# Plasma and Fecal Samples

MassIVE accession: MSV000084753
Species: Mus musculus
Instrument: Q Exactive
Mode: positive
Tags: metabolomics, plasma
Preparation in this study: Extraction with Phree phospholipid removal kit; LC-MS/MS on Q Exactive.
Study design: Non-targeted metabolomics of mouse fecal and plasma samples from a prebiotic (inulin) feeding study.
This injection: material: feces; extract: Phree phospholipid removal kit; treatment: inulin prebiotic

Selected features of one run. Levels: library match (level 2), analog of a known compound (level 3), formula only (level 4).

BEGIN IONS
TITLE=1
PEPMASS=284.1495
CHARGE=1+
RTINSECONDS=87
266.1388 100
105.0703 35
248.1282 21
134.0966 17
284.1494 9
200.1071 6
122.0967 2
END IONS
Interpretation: Level 3: related to the [M+H]+ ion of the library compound, OCC(O)C(O)C(O)C(CO)NCCc1ccccc1, with -H2 (-2.0157 Da). 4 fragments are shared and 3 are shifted. Ion C14H22NO5+, neutral C14H21NO5. Reads as two fewer hydrogens (one more ring or double bond).
Fragment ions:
m/z 284.1494 C14H22NO5+ (precursor)
m/z 266.1388 C14H20NO4+ (H2O lost)
m/z 248.1282 C14H18NO3+ (2 H2O lost)
m/z 134.0966 C9H12N+ (C5H10O5 lost)
m/z 122.0967 C8H12N+ (C6H10O5 lost)
m/z 105.0703 C8H9+ (C6H13NO5 lost)

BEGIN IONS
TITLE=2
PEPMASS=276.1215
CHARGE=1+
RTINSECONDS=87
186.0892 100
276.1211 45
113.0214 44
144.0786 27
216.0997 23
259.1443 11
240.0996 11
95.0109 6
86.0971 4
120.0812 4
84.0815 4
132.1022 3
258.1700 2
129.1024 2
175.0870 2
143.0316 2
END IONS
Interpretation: Ion C13H19NNaO4+, likely [M+Na]+ of C13H19NO4; structure open. Likely class: Benzene and substituted derivatives.
Fragment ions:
m/z 276.1211 C13H19NNaO4+ (precursor)
m/z 216.0997 C11H15NNaO2+ (C2H4O2 lost)
m/z 186.0892 C10H13NNaO+ (C3H6O3 lost)
m/z 144.0786 C8H11NNa+ (C5H8O4 lost)
m/z 113.0214 C3H6NaO3+ (C10H13NO lost)
m/z 95.0109 C3H4NaO2+ (C10H15NO2 lost)

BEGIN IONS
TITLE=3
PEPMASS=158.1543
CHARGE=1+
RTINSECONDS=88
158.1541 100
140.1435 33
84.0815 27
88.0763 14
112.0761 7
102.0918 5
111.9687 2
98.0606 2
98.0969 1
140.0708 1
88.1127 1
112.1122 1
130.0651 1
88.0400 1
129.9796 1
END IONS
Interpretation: Ion C9H20NO+, likely [M+H]+ of C9H19NO; structure open.
Chance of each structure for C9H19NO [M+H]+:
0.10 N-pentylbutanamide, CCCCCNC(=O)CCC
0.90 none of these
Fragment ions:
m/z 158.1541 C9H20NO+ (precursor)
m/z 140.1435 C9H18N+ (H2O lost)
m/z 102.0918 C5H12NO+ (C4H8 lost)
m/z 88.0763 C4H10NO+ (C5H10 lost)
m/z 84.0815 C5H10N+ (C4H10O lost)

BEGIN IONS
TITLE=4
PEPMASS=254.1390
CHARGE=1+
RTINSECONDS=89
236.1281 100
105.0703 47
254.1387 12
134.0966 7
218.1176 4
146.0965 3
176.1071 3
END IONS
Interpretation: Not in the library, but it fragments like a known compound (OCC(O)C(O)C(O)CNCCc1ccccc1) offset by -2.0157 = -H2. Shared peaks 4, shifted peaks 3. Formula C13H19NO4, [M+H]+. Most simply two fewer hydrogens (one more ring or double bond), position undetermined.
Fragment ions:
m/z 254.1387 C13H20NO4+ (precursor)
m/z 236.1281 C13H18NO3+ (H2O lost)
m/z 218.1176 C13H16NO2+ (2 H2O lost)
m/z 146.0965 C10H12N+ (C3H8O4 lost)
m/z 134.0966 C9H12N+ (C4H8O4 lost)
m/z 105.0703 C8H9+ (C5H11NO4 lost)

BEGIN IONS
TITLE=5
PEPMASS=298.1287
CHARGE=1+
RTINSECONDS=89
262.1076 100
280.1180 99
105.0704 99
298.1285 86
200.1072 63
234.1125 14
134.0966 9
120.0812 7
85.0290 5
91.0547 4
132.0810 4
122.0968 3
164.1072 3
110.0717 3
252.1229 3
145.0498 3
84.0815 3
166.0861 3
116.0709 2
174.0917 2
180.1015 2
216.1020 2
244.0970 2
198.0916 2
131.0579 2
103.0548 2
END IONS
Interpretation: Ion C14H20NO6+, likely [M+H]+ of C14H19NO6; structure open. Likely class: Organooxygen compounds.
Chance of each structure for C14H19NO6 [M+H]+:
0.17 O=C(NCCc1ccccc1)C1OC(O)C(O)C(O)C1O (in silico)
0.05 Phenethylamine glucuronide, O=C(O)C1OC(NCCc2ccccc2)C(O)C(O)C1O
0.04 O=CC(O)C(O)C(O)C(O)C(=O)NCCc1ccccc1 (in silico)
0.74 none of these
Fragment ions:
m/z 298.1285 C14H20NO6+ (precursor)
m/z 280.1180 C14H18NO5+ (H2O lost)
m/z 262.1076 C14H16NO4+ (2 H2O lost)
m/z 234.1125 C13H16NO3+ (CH2O2 + H2O lost)
m/z 200.1072 C13H14NO+ (CH6O5 lost)
m/z 134.0966 C9H12N+ (C5H8O6 lost)
m/z 120.0812 C8H10N+ (C6H10O6 lost)
m/z 105.0704 C8H9+ (C6H11NO6 lost)
m/z 91.0547 C7H7+
m/z 85.0290 C4H5O2+

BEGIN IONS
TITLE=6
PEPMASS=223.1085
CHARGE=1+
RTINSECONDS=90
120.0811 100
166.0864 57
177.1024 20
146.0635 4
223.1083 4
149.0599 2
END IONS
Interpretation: Glycyl-L-phenylalanine, C11H14N2O3, [M+H]+, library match (level 2). SMILES NCC(=O)NC(Cc1ccccc1)C(=O)O. Class: Carboxylic acids and derivatives.
Fragment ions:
m/z 223.1083 C11H15N2O3+ (precursor)
m/z 177.1024 C10H13N2O+ (CH2O2 lost)
m/z 166.0864 C9H12NO2+ from *NC(Cc1ccccc1)C(=O)O
m/z 149.0599 C9H9O2+ from *C(Cc1ccccc1)C(=O)O
m/z 120.0811 C8H10N+ phenylalanine immonium

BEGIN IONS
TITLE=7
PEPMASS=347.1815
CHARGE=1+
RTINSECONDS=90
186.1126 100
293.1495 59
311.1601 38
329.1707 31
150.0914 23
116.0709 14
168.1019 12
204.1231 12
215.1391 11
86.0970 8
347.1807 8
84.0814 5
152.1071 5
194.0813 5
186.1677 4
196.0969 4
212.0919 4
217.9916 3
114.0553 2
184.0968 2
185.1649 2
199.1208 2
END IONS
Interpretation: Best ion formula, uncertain: C15H27N2O7+. Likely class: Carboxylic acids and derivatives.
Fragment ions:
m/z 347.1807 C15H27N2O7+ (precursor)
m/z 329.1707 C15H25N2O6+ (H2O lost)
m/z 311.1601 C15H23N2O5+ (2 H2O lost)
m/z 293.1495 C15H21N2O4+ (3 H2O lost)
m/z 215.1391 C10H19N2O3+ (C5H8O4 lost)
m/z 204.1231 C9H18NO4+ (C6H9NO3 lost)
m/z 186.1126 C9H16NO3+ (C6H11NO4 lost)
m/z 168.1019 C9H14NO2+ (C6H13NO5 lost)
m/z 152.1071 C9H14NO+ (C6H13NO6 lost)
m/z 150.0914 C9H12NO+ (C6H15NO6 lost)
m/z 116.0709 C5H10NO2+
m/z 86.0970 C5H12N+
m/z 84.0814 C5H10N+

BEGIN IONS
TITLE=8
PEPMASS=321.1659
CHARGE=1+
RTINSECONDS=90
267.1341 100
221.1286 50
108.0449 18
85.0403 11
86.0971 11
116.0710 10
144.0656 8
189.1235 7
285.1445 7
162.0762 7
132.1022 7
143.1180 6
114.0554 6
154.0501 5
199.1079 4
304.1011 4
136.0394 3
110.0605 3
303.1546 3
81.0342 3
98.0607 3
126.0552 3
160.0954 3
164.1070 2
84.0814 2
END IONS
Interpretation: Ion C13H25N2O7+, likely [M+H]+ of C13H24N2O7; structure open.
Fragment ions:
m/z 285.1445 C13H21N2O5+ (2 H2O lost)
m/z 267.1341 C13H19N2O4+ (3 H2O lost)
m/z 221.1286 C12H17N2O2+ (CH8O5 lost)
m/z 189.1235 C8H17N2O3+ (C5H8O4 lost)
m/z 162.0762 C6H12NO4+ (C7H13NO3 lost)
m/z 154.0501 C7H8NO3+ (C6H17NO4 lost)
m/z 144.0656 C6H10NO3+ (C7H15NO4 lost)
m/z 143.1180 C7H15N2O+ (C6H10O6 lost)
m/z 132.1022 C6H14NO2+ (C7H11NO5 lost)
m/z 116.0710 C5H10NO2+
m/z 114.0554 C5H8NO2+
m/z 108.0449 C6H6NO+
m/z 86.0971 C5H12N+
m/z 85.0403 C3H5N2O+

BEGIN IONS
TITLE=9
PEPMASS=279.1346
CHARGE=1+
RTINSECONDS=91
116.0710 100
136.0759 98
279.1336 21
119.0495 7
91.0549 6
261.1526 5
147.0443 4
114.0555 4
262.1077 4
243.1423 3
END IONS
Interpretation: Level 2: tyrosyl-proline | C14H18N2O4 | [M+H]+ | C(N)(Cc1ccc(O)cc1)C(=O)N1CCCC1C(=O)O. Belongs to Organic acids and derivatives / Carboxylic acids and derivatives.
Fragment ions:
m/z 279.1336 C14H19N2O4+ (precursor)
m/z 262.1077 C14H16NO4+ (NH3 lost)
m/z 147.0443 C9H7O2+ (C5H12N2O2 lost)
m/z 136.0759 C8H10NO+ tyrosine immonium
m/z 119.0495 C8H7O+ (C6H12N2O3 lost)
m/z 116.0710 C5H10NO2+ from *N1CCCC1C(=O)O
m/z 114.0555 C5H8NO2+ from *N1CCCC1C(=O)O
m/z 91.0549 C7H7+ benzyl/tropylium

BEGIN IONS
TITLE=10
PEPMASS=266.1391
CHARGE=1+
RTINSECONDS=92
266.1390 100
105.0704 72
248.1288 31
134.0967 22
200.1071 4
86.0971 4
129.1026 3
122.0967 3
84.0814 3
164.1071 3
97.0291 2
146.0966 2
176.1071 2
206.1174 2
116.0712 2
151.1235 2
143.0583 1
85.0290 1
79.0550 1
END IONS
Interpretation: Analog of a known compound (O=C(O)C(O)C(O)C(O)C(O)CNCCc1ccccc1); mass difference -34.0055, -H2O2. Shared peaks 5, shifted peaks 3. That gives C14H19NO4 ([M+H]+). The formula is firmer than the structure.
Fragment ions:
m/z 266.1390 C14H20NO4+ (precursor)
m/z 248.1288 C14H18NO3+ (H2O lost)
m/z 206.1174 C12H16NO2+ (C2H4O2 lost)
m/z 164.1071 C10H14NO+ (C4H6O3 lost)
m/z 134.0967 C9H12N+ (C5H8O4 lost)
m/z 122.0967 C8H12N+ (C6H8O4 lost)
m/z 105.0704 C8H9+ (C6H11NO4 lost)

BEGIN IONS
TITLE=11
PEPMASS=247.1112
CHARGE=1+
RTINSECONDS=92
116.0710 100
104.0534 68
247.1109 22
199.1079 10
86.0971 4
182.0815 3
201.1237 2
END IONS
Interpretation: The ion is C10H19N2O3S+. Likely class: Carboxylic acids and derivatives.
Fragment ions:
m/z 247.1109 C10H19N2O3S+ (precursor)
m/z 199.1079 C9H15N2O3+ (CH4S lost)
m/z 116.0710 C5H10NO2+ (C5H9NOS lost)
m/z 104.0534 C4H10NS+ (C6H9NO3 lost)
m/z 86.0971 C5H12N+ (C5H7NO3S lost)

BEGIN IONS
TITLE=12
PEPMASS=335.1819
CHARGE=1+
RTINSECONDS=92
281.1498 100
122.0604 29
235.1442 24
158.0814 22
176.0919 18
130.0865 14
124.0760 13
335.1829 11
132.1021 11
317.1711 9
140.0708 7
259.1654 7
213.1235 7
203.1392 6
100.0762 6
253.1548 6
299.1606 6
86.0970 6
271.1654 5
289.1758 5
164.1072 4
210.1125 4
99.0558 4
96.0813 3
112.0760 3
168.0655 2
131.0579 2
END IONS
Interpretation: Ion C14H27N2O7+, likely [M+H]+ of C14H26N2O7; structure open.
Fragment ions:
m/z 335.1829 C14H27N2O7+ (precursor)
m/z 317.1711 C14H25N2O6+ (H2O lost)
m/z 299.1606 C14H23N2O5+ (2 H2O lost)
m/z 289.1758 C13H25N2O5+ (CH2O2 lost)
m/z 281.1498 C14H21N2O4+ (3 H2O lost)
m/z 271.1654 C13H23N2O4+ (CH2O2 + H2O lost)
m/z 259.1654 C12H23N2O4+ (C2H4O3 lost)
m/z 253.1548 C13H21N2O3+ (CH6O4 lost)
m/z 235.1442 C13H19N2O2+ (CH8O5 lost)
m/z 213.1235 C10H17N2O3+ (C4H10O4 lost)
m/z 210.1125 C11H16NO3+ (C3H11NO4 lost)
m/z 203.1392 C9H19N2O3+ (C5H8O4 lost)
m/z 176.0919 C7H14NO4+ (C7H13NO3 lost)
m/z 164.1072 C10H14NO+ (C4H13NO6 lost)
m/z 158.0814 C7H12NO3+ (C7H15NO4 lost)
m/z 140.0708 C7H10NO2+ (C7H17NO5 lost)
m/z 132.1021 C6H14NO2+
m/z 130.0865 C6H12NO2+
m/z 124.0760 C7H10NO+
m/z 122.0604 C7H8NO+
m/z 100.0762 C5H10NO+
m/z 86.0970 C5H12N+

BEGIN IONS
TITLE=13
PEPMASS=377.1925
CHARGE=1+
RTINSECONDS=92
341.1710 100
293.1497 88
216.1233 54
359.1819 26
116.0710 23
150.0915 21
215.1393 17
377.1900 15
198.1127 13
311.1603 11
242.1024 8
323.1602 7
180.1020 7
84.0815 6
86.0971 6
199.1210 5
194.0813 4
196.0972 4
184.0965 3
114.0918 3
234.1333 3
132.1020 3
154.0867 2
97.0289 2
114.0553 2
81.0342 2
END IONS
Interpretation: The ion is C16H29N2O8+. Likely class: Carboxylic acids and derivatives.
Fragment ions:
m/z 377.1900 C16H29N2O8+ (precursor)
m/z 359.1819 C16H27N2O7+ (H2O lost)
m/z 341.1710 C16H25N2O6+ (2 H2O lost)
m/z 323.1602 C16H23N2O5+ (3 H2O lost)
m/z 311.1603 C15H23N2O5+ (CH6O3 lost)
m/z 293.1497 C15H21N2O4+ (CH8O4 lost)
m/z 242.1024 C11H16NO5+ (C5H13NO3 lost)
m/z 216.1233 C10H18NO4+ (C6H11NO4 lost)
m/z 215.1393 C10H19N2O3+ (C6H10O5 lost)
m/z 198.1127 C10H16NO3+ (C6H13NO5 lost)
m/z 194.0813 C10H12NO3+ (C6H17NO5 lost)
m/z 180.1020 C10H14NO2+ (C6H15NO6 lost)
m/z 150.0915 C9H12NO+
m/z 116.0710 C5H10NO2+
m/z 86.0971 C5H12N+
m/z 84.0815 C5H10N+

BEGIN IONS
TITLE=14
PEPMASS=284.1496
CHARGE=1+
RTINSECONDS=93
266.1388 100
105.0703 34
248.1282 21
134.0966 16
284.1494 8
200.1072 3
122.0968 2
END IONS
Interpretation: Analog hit: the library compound | OCC(O)C(O)C(O)C(CO)NCCc1ccccc1 | [M+H]+ | delta -2.0157 | -H2. 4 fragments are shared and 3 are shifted. Formula C14H21NO5, [M+H]+. Probably two fewer hydrogens (one more ring or double bond); the site is not known.
Fragment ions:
m/z 284.1494 C14H22NO5+ (precursor)
m/z 266.1388 C14H20NO4+ (H2O lost)
m/z 248.1282 C14H18NO3+ (2 H2O lost)
m/z 134.0966 C9H12N+ (C5H10O5 lost)
m/z 122.0968 C8H12N+ (C6H10O5 lost)
m/z 105.0703 C8H9+ (C6H13NO5 lost)

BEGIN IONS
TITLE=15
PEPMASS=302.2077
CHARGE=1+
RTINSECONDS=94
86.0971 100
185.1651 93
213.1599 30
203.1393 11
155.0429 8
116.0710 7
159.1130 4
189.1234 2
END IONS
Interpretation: Ion C14H28N3O4+, likely [M+H]+ of C14H27N3O4; structure open. Likely class: Polypeptides.
Fragment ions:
m/z 213.1599 C11H21N2O2+ (C3H7NO2 lost)
m/z 203.1393 C9H19N2O3+ (C5H9NO lost)
m/z 185.1651 C10H21N2O+ (C4H7NO3 lost)
m/z 159.1130 C7H15N2O2+ (C7H13NO2 lost)
m/z 116.0710 C5H10NO2+ (C9H18N2O2 lost)
m/z 86.0971 C5H12N+

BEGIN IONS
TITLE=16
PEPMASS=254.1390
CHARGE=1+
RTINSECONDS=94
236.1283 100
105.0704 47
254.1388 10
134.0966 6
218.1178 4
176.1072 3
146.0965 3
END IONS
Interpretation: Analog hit: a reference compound | OCC(O)C(O)C(O)CNCCc1ccccc1 | [M+H]+ | delta -2.0157 | -H2. (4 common, 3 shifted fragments) So [M+H]+ of C13H19NO4. Most simply two fewer hydrogens (one more ring or double bond), position undetermined.
Fragment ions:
m/z 254.1388 C13H20NO4+ (precursor)
m/z 236.1283 C13H18NO3+ (H2O lost)
m/z 218.1178 C13H16NO2+ (2 H2O lost)
m/z 146.0965 C10H12N+ (C3H8O4 lost)
m/z 134.0966 C9H12N+ (C4H8O4 lost)
m/z 105.0704 C8H9+ (C5H11NO4 lost)

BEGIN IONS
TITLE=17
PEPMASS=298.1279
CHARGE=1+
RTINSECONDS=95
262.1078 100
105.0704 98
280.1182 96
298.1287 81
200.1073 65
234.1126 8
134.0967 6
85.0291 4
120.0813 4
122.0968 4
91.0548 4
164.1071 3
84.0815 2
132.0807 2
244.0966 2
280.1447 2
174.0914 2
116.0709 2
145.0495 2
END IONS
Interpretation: Ion C14H20NO6+, likely [M+H]+ of C14H19NO6; structure open.
Fragment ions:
m/z 298.1287 C14H20NO6+ (precursor)
m/z 280.1182 C14H18NO5+ (H2O lost)
m/z 262.1078 C14H16NO4+ (2 H2O lost)
m/z 234.1126 C13H16NO3+ (CH2O2 + H2O lost)
m/z 200.1073 C13H14NO+ (CH6O5 lost)
m/z 134.0967 C9H12N+ (C5H8O6 lost)
m/z 105.0704 C8H9+ (C6H11NO6 lost)
m/z 85.0291 C4H5O2+

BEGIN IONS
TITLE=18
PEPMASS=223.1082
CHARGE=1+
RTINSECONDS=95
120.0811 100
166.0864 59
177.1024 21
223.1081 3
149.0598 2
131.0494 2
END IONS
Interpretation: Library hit: Glycyl-L-phenylalanine; C11H14N2O3; [M+H]+; C(=O)(O)C(Cc1ccccc1)NC(=O)CN. Isomers are not excluded. (Carboxylic acids and derivatives).
Fragment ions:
m/z 223.1081 C11H15N2O3+ (precursor)
m/z 177.1024 C10H13N2O+ (CH2O2 lost)
m/z 166.0864 C9H12NO2+ from *NC(Cc1ccccc1)C(=O)O
m/z 149.0598 C9H9O2+ from *C(Cc1ccccc1)C(=O)O
m/z 131.0494 C9H7O+ (C2H8N2O2 lost)
m/z 120.0811 C8H10N+ phenylalanine immonium
